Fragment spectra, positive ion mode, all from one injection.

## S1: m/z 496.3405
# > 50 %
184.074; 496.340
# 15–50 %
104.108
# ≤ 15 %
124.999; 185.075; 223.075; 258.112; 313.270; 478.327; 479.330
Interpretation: Fragments are those of a lysophosphatidylcholine. Mass fits LPC 16:0, C24H50NO7P, as [M+H]+. tR 6.1 min.
Fragment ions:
- m/z 104.108 C5H14NO+
- m/z 124.999 C2H6O4P+
- m/z 184.074 C5H15NO4P+
- m/z 478.327 C24H49NO6P+ (H2O lost)
- m/z 496.340 C24H51NO7P+ (precursor)

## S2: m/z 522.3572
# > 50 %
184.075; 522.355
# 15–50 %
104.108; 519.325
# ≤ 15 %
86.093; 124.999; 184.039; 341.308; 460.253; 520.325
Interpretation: The ion is C26H53NO7P+. Confidence 0.99. tR 6.3 min.
Fragment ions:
- m/z 104.108 C5H14NO+
- m/z 124.999 C2H6O4P+
- m/z 184.075 C12H10NO+
- m/z 522.355 C26H53NO7P+ (precursor)

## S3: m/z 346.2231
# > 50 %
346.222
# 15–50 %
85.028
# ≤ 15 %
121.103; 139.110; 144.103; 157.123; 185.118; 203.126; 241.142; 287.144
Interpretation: Lipid: CAR 10:1;O2 (C17H31NO6, [M+H]+). tR 2.9 min.
Fragment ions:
- m/z 85.028 C4H5O2+
- m/z 144.103 C7H14NO2+
- m/z 157.123 C9H17O2+ (C8H15NO4 lost)
- m/z 185.118 C10H17O3+ (C7H15NO3 lost)
- m/z 203.126 C10H19O4+ (C7H13NO2 lost)
- m/z 241.142 C13H21O4+ (C4H11NO2 lost)
- m/z 346.222 C17H32NO6+ (precursor)

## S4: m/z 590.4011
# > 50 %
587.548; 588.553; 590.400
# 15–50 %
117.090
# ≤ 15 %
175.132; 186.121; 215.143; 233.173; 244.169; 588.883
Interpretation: No annotation. tR 8.8 min.

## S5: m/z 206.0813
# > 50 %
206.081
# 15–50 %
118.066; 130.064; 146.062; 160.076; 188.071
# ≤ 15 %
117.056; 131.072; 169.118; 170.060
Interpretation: Formula C11H11NO3, ion [M+H]+. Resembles Indolelactic acid (O=C(O)C(O)Cc1c[nH]c2ccccc12) but not peak for peak; possibly an isomer. tR 2.5 min.
Fragment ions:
- m/z 118.066 C8H8N+ (C3H4O3 lost)
- m/z 160.076 C10H10NO+ (CH2O2 lost)
- m/z 170.060 C11H8NO+ (2 H2O lost)
- m/z 188.071 C11H10NO2+ (H2O lost)
- m/z 206.081 C11H12NO3+ (precursor)

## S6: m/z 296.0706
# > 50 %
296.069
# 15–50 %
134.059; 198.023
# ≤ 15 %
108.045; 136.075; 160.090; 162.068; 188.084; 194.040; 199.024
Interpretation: Level 3: C12H13N3O4S | [M+H]+ | Acetyl-sulfamethoxazole or isomer | CC(=O)Nc1ccc(S(=O)(=O)Nc2cc(C)on2)cc1. tR 3.0 min.
Fragment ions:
- m/z 108.045 C6H6NO+ (C6H8N2O3S lost)
- m/z 134.059 C8H8NO+ (C4H6N2O3S lost)
- m/z 136.075 C8H10NO+ (C4H4N2O3S lost)
- m/z 198.023 C8H8NO3S+ (C4H6N2O lost)
- m/z 296.069 C12H14N3O4S+ (precursor)

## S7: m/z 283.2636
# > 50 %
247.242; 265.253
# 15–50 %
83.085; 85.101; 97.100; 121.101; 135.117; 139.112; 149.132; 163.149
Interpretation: The ion is C18H35O2+. Confidence 1.00. tR 6.3 min.
Fragment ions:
- m/z 83.085 C6H11+
- m/z 85.101 C6H13+ (C12H22O2 lost)
- m/z 97.100 C7H13+ (C11H22O2 lost)
- m/z 121.101 C9H13+ (C9H22O2 lost)
- m/z 135.117 C10H15+ (C8H20O2 lost)
- m/z 139.112 C9H15O+ (C9H20O lost)
- m/z 149.132 C11H17+ (C7H18O2 lost)
- m/z 247.242 C18H31+ (2 H2O lost)
- m/z 265.253 C18H33O+ (H2O lost)

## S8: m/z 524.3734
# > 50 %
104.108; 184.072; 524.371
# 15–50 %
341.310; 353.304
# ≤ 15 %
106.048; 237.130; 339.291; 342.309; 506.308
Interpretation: lysophosphatidylcholine; LPC 18:0; C26H54NO7P; [M+H]+. tR 7.0 min.
Fragment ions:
- m/z 104.108 C5H14NO+
- m/z 184.072 C5H15NO4P+
- m/z 339.291 C21H39O3+ (C5H16NO4P lost)
- m/z 353.304 C22H41O3+ (C4H14NO4P lost)
- m/z 524.371 C26H55NO7P+ (precursor)

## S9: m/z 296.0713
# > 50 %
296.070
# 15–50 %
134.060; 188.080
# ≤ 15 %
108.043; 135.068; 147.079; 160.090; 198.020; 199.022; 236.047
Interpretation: Best structure, with high confidence: Acetyl-sulfamethoxazole, CC(=O)Nc1ccc(S(=O)(=O)Nc2cc(C)on2)cc1 (C12H13N3O4S, [M+H]+). Confidence 1.00. tR 3.0 min.
Possible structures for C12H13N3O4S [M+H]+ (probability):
- Acetyl-sulfamethoxazole, CC(=O)Nc1ccc(S(=O)(=O)Nc2cc(C)on2)cc1: 100%
- not listed: 0%
Fragment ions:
- m/z 134.060 C8H8NO+ from *c1ccc(NC(C)=O)cc1
- m/z 236.047 C10H10N3O2S+ (C2H4O2 lost)
- m/z 296.070 C12H14N3O4S+ (precursor)

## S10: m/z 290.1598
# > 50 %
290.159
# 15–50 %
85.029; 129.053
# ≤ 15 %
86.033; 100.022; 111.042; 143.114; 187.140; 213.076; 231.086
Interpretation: Lipid: CAR 6:1;O2 (C13H23NO6, [M+H]+). tR 0.6 min.
Fragment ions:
- m/z 85.029 C4H5O2+
- m/z 129.053 C6H9O3+ (C7H15NO3 lost)
- m/z 213.076 C10H13O5+ (C3H11NO lost)
- m/z 231.086 C10H15O6+ (C3H9N lost)
- m/z 290.159 C13H24NO6+ (precursor)

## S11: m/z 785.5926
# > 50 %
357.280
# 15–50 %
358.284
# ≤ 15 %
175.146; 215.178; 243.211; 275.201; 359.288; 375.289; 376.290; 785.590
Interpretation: The ion is C48H81O8+. Class: Steroids and steroid derivatives. Confidence 1.00. tR 5.2 min.
Possible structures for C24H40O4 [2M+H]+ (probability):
- ChenoDeoxyCholic acid, CC(CCC(=O)O)C1CCC2C3C(O)CC4CC(O)CCC4(C)C3CCC12C: 30%
- Hyodeoxycholic acid, CC(CCC(=O)O)C1CCC2C3CC(O)C4CC(O)CCC4(C)C3CCC12C: 6%
- not listed: 64%
Fragment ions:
- m/z 243.211 C18H27+
- m/z 275.201 C18H27O2+
- m/z 357.280 C24H37O2+
- m/z 375.289 C24H39O3+
- m/z 785.590 C48H81O8+ (precursor)

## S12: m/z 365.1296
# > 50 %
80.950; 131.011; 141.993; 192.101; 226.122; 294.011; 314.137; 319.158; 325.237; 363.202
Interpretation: Not annotated. tR 6.8 min.

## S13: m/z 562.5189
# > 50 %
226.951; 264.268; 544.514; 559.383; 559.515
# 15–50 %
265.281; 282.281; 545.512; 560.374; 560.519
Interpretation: ceramide; Cer 18:1;O2/18:2; C36H67NO3; [M+H]+. tR 9.3 min.
Fragment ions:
- m/z 264.268 C18H34N+
- m/z 282.281 C18H36NO+

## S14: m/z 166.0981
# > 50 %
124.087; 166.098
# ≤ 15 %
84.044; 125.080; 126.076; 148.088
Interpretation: C8H12N3O+; most likely C8H11N3O as [M+H]+. No structure assigned. Confidence 0.96. tR 9.3 min.
Possible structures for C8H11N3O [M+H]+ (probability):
- N-(4,6-dimethylpyrimidin-2-yl)acetamide, CC(=O)Nc1nc(C)cc(C)n1: 5%
- N-(2,5-dimethylpyrimidin-4-yl)acetamide, CC(=O)Nc1nc(C)ncc1C (in silico): 5%
- not listed: 90%
Fragment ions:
- m/z 84.044 C4H6NO+ (C4H6N2 lost)
- m/z 124.087 C6H10N3+ (C2H2O lost)
- m/z 148.088 C8H10N3+ (H2O lost)
- m/z 166.098 C8H12N3O+ (precursor)

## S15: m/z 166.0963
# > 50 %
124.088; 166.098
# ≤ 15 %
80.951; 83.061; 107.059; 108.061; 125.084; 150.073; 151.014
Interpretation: C8H12N3O+; most likely C8H11N3O as [M+H]+. No structure assigned. Confidence 0.98. tR 7.3 min.
Fragment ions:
- m/z 83.061 C4H7N2+ (C4H5NO lost)
- m/z 124.088 C6H10N3+ (C2H2O lost)
- m/z 166.098 C8H12N3O+ (precursor)

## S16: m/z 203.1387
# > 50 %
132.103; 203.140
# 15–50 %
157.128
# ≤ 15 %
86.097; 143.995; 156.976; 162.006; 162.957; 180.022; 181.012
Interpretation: C9H19N2O3+; most likely C9H18N2O3 as [M+H]+. No structure assigned. Confidence 0.99. tR 0.6 min.
Possible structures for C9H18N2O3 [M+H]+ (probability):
- Ala-Leu, CC(C)CC(NC(=O)C(C)N)C(=O)O: 36%
- Ala-Ile, CCC(C)C(NC(=O)C(C)N)C(=O)O: 16%
- H-Beta-Ala-Leu-OH, CC(C)CC(NC(=O)CCN)C(=O)O: 3%
- not listed: 45%
Fragment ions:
- m/z 86.097 C5H12N+ (C4H7NO3 lost)
- m/z 132.103 C6H14NO2+ (C3H5NO lost)
- m/z 203.140 C9H19N2O3+ (precursor)

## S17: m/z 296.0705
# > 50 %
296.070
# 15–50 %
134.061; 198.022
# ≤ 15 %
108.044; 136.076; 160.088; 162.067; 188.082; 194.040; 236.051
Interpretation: Acetyl-sulfamethoxazole, C12H13N3O4S, [M+H]+, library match (level 2). SMILES CC(=O)Nc1ccc(S(=O)(=O)Nc2cc(C)on2)cc1. tR 3.0 min.
Fragment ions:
- m/z 108.044 C6H6NO+ (C6H8N2O3S lost)
- m/z 134.061 C8H8NO+ from *c1ccc(NC(C)=O)cc1
- m/z 136.076 C8H10NO+ from *c1ccc(NC(C)=O)cc1
- m/z 160.088 C9H10N3+ (C3H4O4S lost)
- m/z 188.082 C10H10N3O+ (C2H4O3S lost)
- m/z 198.022 C8H8NO3S+ from *S(=O)(=O)c1ccc(NC(C)=O)cc1
- m/z 296.070 C12H14N3O4S+ (precursor)

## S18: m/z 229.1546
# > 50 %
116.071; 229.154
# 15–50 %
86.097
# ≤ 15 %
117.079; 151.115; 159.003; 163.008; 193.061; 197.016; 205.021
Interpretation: C11H21N2O3+; most likely C11H20N2O3 as [M+H]+. No structure assigned. Confidence 0.97. tR 0.9 min.
Possible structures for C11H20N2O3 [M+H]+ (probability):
- H-Ile-Pro-OH, CCC(C)C(N)C(=O)N1CCCC1C(=O)O: 20%
- Leucylproline, CC(C)CC(N)C(=O)N1CCCC1C(=O)O: 7%
- not listed: 73%
Fragment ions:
- m/z 86.097 C5H12N+ (C6H9NO3 lost)
- m/z 116.071 C5H10NO2+ (C6H11NO lost)
- m/z 229.154 C11H21N2O3+ (precursor)

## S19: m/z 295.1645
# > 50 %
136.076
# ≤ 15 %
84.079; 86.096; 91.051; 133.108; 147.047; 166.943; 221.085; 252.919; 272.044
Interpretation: C15H23N2O4+; most likely C15H22N2O4 as [M+H]+. No structure assigned. Class: Carboxylic acids and derivatives. Confidence 0.94. tR 1.8 min.
Fragment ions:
- m/z 86.096 C5H12N+
- m/z 91.051 C2H7N2O2+
- m/z 136.076 C8H10NO+ (C7H13NO3 lost)

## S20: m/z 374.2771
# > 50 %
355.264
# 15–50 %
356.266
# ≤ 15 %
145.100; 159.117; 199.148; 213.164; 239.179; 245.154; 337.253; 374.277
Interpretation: No confident match or formula. tR 4.5 min.

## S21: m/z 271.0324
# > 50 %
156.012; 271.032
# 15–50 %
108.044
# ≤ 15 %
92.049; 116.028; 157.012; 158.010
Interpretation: sulfamethizole, C9H10N4O2S2, [M+H]+, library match (level 2). SMILES n1nc(NS(=O)(=O)c2ccc(N)cc2)sc1C. tR 2.2 min.
Fragment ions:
- m/z 92.049 C6H6N+ from *c1ccc(N)cc1
- m/z 108.044 C6H6NO+ (C3H5N3OS2 lost)
- m/z 116.028 C3H6N3S+ (C6H5NO2S lost)
- m/z 156.012 C6H6NO2S+ from *S(=O)(=O)c1ccc(N)cc1
- m/z 158.010 C6H8NS2+ (C3H3N3O2 lost)
- m/z 271.032 C9H11N4O2S2+ (precursor)

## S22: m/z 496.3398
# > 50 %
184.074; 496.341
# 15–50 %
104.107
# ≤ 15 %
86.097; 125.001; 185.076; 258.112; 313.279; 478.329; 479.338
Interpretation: LPC 16:0, C24H50NO7P, [M+H]+; lysophosphatidylcholine by its class-specific fragments. Branching and the place of the chain on the backbone are not determined. tR 6.1 min.
Fragment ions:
- m/z 86.097 C5H12N+
- m/z 104.107 C5H14NO+
- m/z 125.001 C2H6O4P+
- m/z 184.074 C5H15NO4P+
- m/z 478.329 C24H49NO6P+ (H2O lost)
- m/z 496.341 C24H51NO7P+ (precursor)

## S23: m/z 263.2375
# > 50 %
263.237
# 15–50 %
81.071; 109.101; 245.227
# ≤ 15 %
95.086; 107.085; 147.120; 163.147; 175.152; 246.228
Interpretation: The ion is C18H31O+. Confidence 1.00. tR 6.0 min.
Fragment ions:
- m/z 81.071 C6H9+ (C12H22O lost)
- m/z 95.086 C7H11+ (C11H20O lost)
- m/z 107.085 C8H11+ (C10H20O lost)
- m/z 109.101 C8H13+ (C10H18O lost)
- m/z 163.147 C12H19+ (C6H12O lost)
- m/z 245.227 C18H29+ (H2O lost)
- m/z 263.237 C18H31O+ (precursor)

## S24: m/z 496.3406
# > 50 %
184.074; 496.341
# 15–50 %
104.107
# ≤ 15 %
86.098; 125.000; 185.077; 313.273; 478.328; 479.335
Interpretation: Level 3: LPC 16:0 | C24H50NO7P | [M+H]+. Branching and the place of the chain on the backbone are not determined. tR 6.1 min.
Fragment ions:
- m/z 104.107 C5H14NO+
- m/z 125.000 C2H6O4P+
- m/z 313.273 C19H37O3+ (C5H14NO4P lost)
- m/z 478.328 C24H49NO6P+ (H2O lost)
- m/z 496.341 C24H51NO7P+ (precursor)

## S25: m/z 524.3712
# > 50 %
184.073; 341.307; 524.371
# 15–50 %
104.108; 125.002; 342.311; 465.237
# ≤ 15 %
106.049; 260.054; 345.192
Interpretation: Lipid: LPC 18:0 (C26H54NO7P, [M+H]+). tR 7.0 min.
Fragment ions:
- m/z 104.108 C5H14NO+
- m/z 106.049 C3H8NO3+
- m/z 184.073 C5H15NO4P+
- m/z 524.371 C26H55NO7P+ (precursor)

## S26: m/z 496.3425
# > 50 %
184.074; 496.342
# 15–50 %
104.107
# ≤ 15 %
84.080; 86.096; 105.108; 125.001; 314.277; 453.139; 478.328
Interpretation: lysophosphatidylcholine; LPC 16:0; C24H50NO7P; [M+H]+. tR 6.1 min.
Fragment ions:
- m/z 84.080 C5H10N+
- m/z 86.096 C5H12N+
- m/z 104.107 C5H14NO+
- m/z 125.001 C2H6O4P+
- m/z 478.328 C24H49NO6P+ (H2O lost)
- m/z 496.342 C24H51NO7P+ (precursor)

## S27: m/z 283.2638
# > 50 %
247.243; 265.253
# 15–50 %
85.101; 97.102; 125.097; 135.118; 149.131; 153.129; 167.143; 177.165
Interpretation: The ion is C18H35O2+. Confidence 1.00. tR 6.3 min.
Fragment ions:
- m/z 85.101 C6H13+ (C12H22O2 lost)
- m/z 97.102 C7H13+ (C11H22O2 lost)
- m/z 125.097 C8H13O+ (C10H22O lost)
- m/z 135.118 C10H15+ (C8H20O2 lost)
- m/z 149.131 C11H17+ (C7H18O2 lost)
- m/z 167.143 C11H19O+ (C7H16O lost)
- m/z 247.243 C18H31+ (2 H2O lost)
- m/z 265.253 C18H33O+ (H2O lost)

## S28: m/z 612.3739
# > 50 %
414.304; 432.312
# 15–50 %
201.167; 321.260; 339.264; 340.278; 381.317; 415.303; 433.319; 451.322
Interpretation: The ion is C32H54NO10+. Confidence 0.98. tR 4.3 min.
Fragment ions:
- m/z 321.260 C24H33+
- m/z 381.317 C27H41O+
- m/z 432.312 C26H42NO4+ (C6H12O6 lost)
- m/z 451.322 C30H43O3+ (C2H11NO7 lost)

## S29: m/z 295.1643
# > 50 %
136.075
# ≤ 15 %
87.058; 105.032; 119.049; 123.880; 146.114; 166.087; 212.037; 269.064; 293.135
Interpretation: C15H23N2O4+; most likely C15H22N2O4 as [M+H]+. No structure assigned. Confidence 0.95. tR 1.9 min.
Fragment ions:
- m/z 119.049 C8H7O+ (C7H16N2O3 lost)
- m/z 136.075 C8H10NO+ (C7H13NO3 lost)
- m/z 166.087 C9H12NO2+ (C6H11NO2 lost)

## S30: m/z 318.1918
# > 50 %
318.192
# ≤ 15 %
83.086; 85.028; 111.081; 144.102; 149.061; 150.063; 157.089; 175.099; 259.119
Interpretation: acylcarnitine; CAR 8:1;O2; C15H27NO6; [M+H]+. tR 2.1 min.
Fragment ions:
- m/z 83.086 C6H11+
- m/z 85.028 C4H5O2+
- m/z 111.081 C7H11O+
- m/z 144.102 C7H14NO2+ (C8H14O4 lost)
- m/z 149.061 C9H9O2+ (C6H19NO4 lost)
- m/z 259.119 C12H19O6+ (C3H9N lost)
- m/z 318.192 C15H28NO6+ (precursor)

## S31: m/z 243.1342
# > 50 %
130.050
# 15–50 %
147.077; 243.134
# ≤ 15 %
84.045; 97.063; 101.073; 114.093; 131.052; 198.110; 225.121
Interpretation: C11H19N2O4+; most likely C11H18N2O4 as [M+H]+. No structure assigned. Confidence 0.93. tR 1.8 min.
Fragment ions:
- m/z 84.045 C4H6NO+ (C7H13NO3 lost)
- m/z 130.050 C5H8NO3+ (C6H11NO lost)
- m/z 147.077 C5H11N2O3+ (C6H8O lost)
- m/z 243.134 C11H19N2O4+ (precursor)

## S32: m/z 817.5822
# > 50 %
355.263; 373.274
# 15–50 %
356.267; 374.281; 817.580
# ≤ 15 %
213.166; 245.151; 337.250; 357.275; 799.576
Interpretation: The ion is C48H81O10+. Class: Steroids and steroid derivatives. Confidence 1.00. tR 4.5 min.
Fragment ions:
- m/z 213.166 C16H21+
- m/z 337.250 C24H33O+
- m/z 355.263 C24H35O2+
- m/z 373.274 C24H37O3+
- m/z 799.576 C48H79O9+ (H2O lost)
- m/z 817.580 C48H81O10+ (precursor)

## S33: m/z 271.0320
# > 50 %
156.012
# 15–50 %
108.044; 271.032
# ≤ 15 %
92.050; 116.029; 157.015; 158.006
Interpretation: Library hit: sulfamethizole; C9H10N4O2S2; [M+H]+; Cc1nnc(NS(=O)(=O)c2ccc(N)cc2)s1. A positional isomer or stereoisomer could give the same spectrum. tR 2.2 min.
Fragment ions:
- m/z 92.050 C6H6N+ from *c1ccc(N)cc1
- m/z 108.044 C6H6NO+ (C3H5N3OS2 lost)
- m/z 156.012 C6H6NO2S+ from *S(=O)(=O)c1ccc(N)cc1
- m/z 271.032 C9H11N4O2S2+ (precursor)

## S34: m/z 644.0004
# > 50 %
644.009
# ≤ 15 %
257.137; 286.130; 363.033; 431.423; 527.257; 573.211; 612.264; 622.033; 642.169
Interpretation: Unassigned. tR 3.6 min.

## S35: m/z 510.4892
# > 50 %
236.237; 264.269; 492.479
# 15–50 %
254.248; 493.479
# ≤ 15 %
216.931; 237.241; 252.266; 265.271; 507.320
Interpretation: ceramide; Cer 32:1;O2; C32H63NO3; [M+H]+. tR 9.2 min.
Fragment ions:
- m/z 236.237 C16H30N+
- m/z 254.248 C16H32NO+
- m/z 264.269 C18H34N+
- m/z 492.479 C32H62NO2+ (H2O lost)

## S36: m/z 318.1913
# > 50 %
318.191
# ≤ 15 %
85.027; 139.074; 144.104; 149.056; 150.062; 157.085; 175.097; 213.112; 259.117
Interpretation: Lipid: CAR 8:1;O2 (C15H27NO6, [M+H]+). Only the carbons, unsaturation and extra oxygens of the chain are known. tR 2.1 min.
Fragment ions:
- m/z 85.027 C4H5O2+
- m/z 139.074 C8H11O2+ (C7H17NO4 lost)
- m/z 157.085 C8H13O3+ (C7H15NO3 lost)
- m/z 175.097 C8H15O4+ (C7H13NO2 lost)
- m/z 213.112 C11H17O4+ (C4H11NO2 lost)
- m/z 259.117 C12H19O6+ (C3H9N lost)
- m/z 318.191 C15H28NO6+ (precursor)

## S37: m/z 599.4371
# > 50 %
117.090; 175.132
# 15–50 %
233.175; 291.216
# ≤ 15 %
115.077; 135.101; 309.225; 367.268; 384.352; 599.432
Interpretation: PPG (10), CC(O)COC(C)COC(C)COC(C)COC(C)COC(C)COC(C)COC(C)COC(C)COC(C)CO or a close isomer (C30H62O11, [M+H]+). Confidence 0.91. tR 4.9 min.
Possible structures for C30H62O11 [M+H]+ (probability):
- PPG (10), CC(O)COC(C)COC(C)COC(C)COC(C)COC(C)COC(C)COC(C)COC(C)COC(C)CO: 42%
- CC(O)COC(C)COC(C)COC(C)COC(C)COCC(C)OCC(C)OCC(C)OCC(C)OCC(C)O: 13%
- not listed: 45%
Fragment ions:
- m/z 117.090 C6H13O2+
- m/z 135.101 C6H15O3+
- m/z 175.132 C9H19O3+
- m/z 233.175 C12H25O4+
- m/z 291.216 C15H31O5+
- m/z 309.225 C15H33O6+
- m/z 367.268 C18H39O7+
- m/z 599.432 C30H63O11+ (precursor)

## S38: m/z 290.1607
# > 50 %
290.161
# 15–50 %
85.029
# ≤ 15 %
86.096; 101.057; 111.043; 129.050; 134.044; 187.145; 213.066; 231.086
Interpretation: C13H24NO6+; most likely C13H23NO6 as [M+H]+. No structure assigned. Confidence 0.93. tR 0.6 min.
Fragment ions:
- m/z 85.029 C4H5O2+
- m/z 86.096 C5H12N+
- m/z 134.044 C4H8NO4+ (C9H16O2 lost)
- m/z 231.086 C10H15O6+ (C3H9N lost)
- m/z 290.161 C13H24NO6+ (precursor)

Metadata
Organism: Homo sapiens
Mass spectrometer: impact
Study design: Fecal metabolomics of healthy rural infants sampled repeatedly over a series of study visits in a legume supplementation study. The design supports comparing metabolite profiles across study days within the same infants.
Sample: clinical group: healthy; time: day 24; method: C18 reverse phase, ESI positive, Maxis Impact HD; material: feces; extract: ethanol-water (9:1)
Project: Malawi Legume Study
Keywords: Stool, metabolomics
